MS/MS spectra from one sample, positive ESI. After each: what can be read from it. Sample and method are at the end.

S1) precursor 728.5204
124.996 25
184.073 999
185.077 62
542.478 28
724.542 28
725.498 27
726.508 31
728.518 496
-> phosphatidylcholine; PC 32:3; C40H74NO8P; [M+H]+. Retention 12.1 min.

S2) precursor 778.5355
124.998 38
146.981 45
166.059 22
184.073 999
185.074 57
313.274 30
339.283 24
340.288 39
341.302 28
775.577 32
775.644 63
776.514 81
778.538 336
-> C44H77NO8P+; most likely C44H76NO8P as [M+H]+. No structure assigned. Estimated probability 0.94. Retention 12.2 min.

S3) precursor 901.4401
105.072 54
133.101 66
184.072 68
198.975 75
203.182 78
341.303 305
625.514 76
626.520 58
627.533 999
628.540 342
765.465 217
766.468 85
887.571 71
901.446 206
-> Not annotated. Retention 12.4 min.

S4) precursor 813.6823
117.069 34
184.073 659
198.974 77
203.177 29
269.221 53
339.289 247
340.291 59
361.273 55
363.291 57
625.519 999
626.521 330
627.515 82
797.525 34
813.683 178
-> Fragments are those of a sphingomyelin. Mass fits SM 42:2;O2, C47H93N2O6P, as [M+H]+. Retention 12.3 min.
Peak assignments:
m/z 813.683 C47H94N2O6P+ precursor
m/z 627.515 C37H72O5P+
m/z 361.273 C23H37O3+
m/z 339.289 C21H39O3+
m/z 269.221 C15H29N2O2+

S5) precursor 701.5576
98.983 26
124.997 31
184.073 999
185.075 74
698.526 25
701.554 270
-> sphingomyelin; SM 34:2;O2; C39H77N2O6P; [M+H]+. Retention 12.3 min.

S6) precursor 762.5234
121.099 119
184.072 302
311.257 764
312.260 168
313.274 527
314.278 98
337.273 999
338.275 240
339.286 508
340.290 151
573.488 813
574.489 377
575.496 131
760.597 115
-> Lipid: PG 34:3 (C40H73O10P, [M+NH4]+). Retention 12.2 min.
Peak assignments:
m/z 573.488 C37H65O4+
m/z 337.273 C21H37O3+
m/z 313.274 C19H37O3+
m/z 311.257 C19H35O3+

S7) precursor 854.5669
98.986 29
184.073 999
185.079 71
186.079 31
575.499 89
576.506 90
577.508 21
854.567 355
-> Lipid: PC 42:10 (C50H80NO8P, [M+H]+). Only the total of carbons and double bonds is known. Retention 12.2 min.

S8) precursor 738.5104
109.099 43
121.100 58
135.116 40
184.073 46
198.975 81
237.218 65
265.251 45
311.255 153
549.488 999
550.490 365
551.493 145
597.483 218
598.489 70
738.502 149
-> Not annotated. Retention 12.3 min.

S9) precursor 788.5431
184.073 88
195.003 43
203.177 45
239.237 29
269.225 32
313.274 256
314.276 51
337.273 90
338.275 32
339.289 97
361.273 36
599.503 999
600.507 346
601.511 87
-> Composition C42H79NO10P+; not identified further. Estimated probability 0.95. Retention 12.3 min.
Peak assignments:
m/z 599.503 C39H67O4+
m/z 339.289 C21H39O3+
m/z 337.273 C21H37O3+
m/z 313.274 C19H37O3+

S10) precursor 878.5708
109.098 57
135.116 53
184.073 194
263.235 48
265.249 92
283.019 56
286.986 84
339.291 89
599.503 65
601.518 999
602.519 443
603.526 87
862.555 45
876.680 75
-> [M+NH4]+ of PI 36:3, C45H81O13P (rule-based lipid annotation). Sum composition; the individual chains are not resolved. Retention 12.2 min.
Peak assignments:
m/z 601.518 C39H69O4+
m/z 599.503 C39H67O4+
m/z 339.291 C21H39O3+
m/z 283.019 C8H12O9P+
m/z 263.235 C18H31O+
m/z 135.116 C10H15+

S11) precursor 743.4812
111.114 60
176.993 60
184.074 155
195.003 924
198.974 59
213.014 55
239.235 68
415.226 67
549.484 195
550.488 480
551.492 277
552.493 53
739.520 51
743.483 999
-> C38H73NaO10P+; most likely C38H73O10P as [M+Na]+. No structure assigned. Estimated probability 0.90. Retention 12.3 min.
Peak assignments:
m/z 743.483 C38H73NaO10P+ precursor
m/z 415.226 C21H36O6P+
m/z 195.003 C3H9NaO6P+
m/z 176.993 C3H7NaO5P+

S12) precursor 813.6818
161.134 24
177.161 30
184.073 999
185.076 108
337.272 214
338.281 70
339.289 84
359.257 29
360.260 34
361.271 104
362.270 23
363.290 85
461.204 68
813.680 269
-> sphingomyelin; SM 42:2;O2; C47H93N2O6P; [M+H]+. Retention 11.9 min.
Peak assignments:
m/z 813.680 C47H94N2O6P+ precursor
m/z 339.289 C21H39O3+
m/z 338.281 C17H41NO3P+

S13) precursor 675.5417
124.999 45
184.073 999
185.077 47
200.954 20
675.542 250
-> Level 3: SM 32:1;O2 | C37H75N2O6P | [M+H]+. Retention 11.4 min.

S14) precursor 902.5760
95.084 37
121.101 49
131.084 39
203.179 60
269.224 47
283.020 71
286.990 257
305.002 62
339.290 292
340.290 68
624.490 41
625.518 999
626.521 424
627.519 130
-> Level 3: PI 38:5 | C47H81O13P | [M+NH4]+. Retention 12.0 min.
Peak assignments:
m/z 627.519 C37H71O7+
m/z 339.290 C21H39O3+
m/z 283.020 C8H12O9P+
m/z 203.179 C15H23+
m/z 121.101 C9H13+

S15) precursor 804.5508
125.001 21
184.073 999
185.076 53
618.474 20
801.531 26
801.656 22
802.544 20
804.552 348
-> Level 3: PC 38:7 | C46H78NO8P | [M+H]+. Retention 12.1 min.

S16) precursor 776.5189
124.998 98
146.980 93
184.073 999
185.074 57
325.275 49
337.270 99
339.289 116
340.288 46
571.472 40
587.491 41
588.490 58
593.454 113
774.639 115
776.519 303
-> C44H75NO8P+; most likely C44H74NO8P as [M+H]+. No structure assigned. Estimated probability 0.94. Retention 12.4 min.
Peak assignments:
m/z 776.519 C44H75NO8P+ precursor
m/z 339.289 C21H39O3+
m/z 325.275 C20H37O3+

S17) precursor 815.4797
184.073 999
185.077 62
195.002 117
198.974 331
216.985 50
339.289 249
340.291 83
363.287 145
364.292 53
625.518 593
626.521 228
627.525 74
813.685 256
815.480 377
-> No annotation. Retention 12.3 min.

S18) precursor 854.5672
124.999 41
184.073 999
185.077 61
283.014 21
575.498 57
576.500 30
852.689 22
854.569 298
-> PC 42:10, C50H80NO8P, [M+H]+; phosphatidylcholine by its class-specific fragments. Retention 12.2 min.
Peak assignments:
m/z 854.569 C50H81NO8P+ precursor
m/z 124.999 C2H6O4P+

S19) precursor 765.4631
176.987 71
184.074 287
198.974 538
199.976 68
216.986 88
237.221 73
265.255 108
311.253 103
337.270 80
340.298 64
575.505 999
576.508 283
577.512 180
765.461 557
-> Not annotated. Retention 12.4 min.

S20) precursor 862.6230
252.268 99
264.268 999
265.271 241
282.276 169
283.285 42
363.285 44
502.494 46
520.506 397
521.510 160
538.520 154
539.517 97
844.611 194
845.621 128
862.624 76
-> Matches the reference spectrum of Hex2Cer 18:1;O2/16:0: C46H87NO13, ion [M+H]+. Double-bond positions are not determined. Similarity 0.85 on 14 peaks. Retention 12.1 min.
Peak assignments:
m/z 862.624 C46H88NO13+ precursor
m/z 845.621 C46H87NO12+•
m/z 844.611 C46H86NO12+
m/z 538.520 C34H68NO3+
m/z 520.506 C34H66NO2+
m/z 264.268 C18H34N+
m/z 252.268 C17H34N+

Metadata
Source: Homo sapiens
Acquired on: maXis
Study design: Explanted lungs from three cystic fibrosis patients were sectioned and the tissue pieces extracted for untargeted LC-MS/MS metabolomics. The aim was to map the chemical environments, including drugs and microbial metabolites, within and between lungs.
Material: lung tissue
Clinical group: cystic fibrosis
Extract: ethyl acetate:methanol:water 2:2:1
Data set: Cystic Fibrosis Human lung tissue
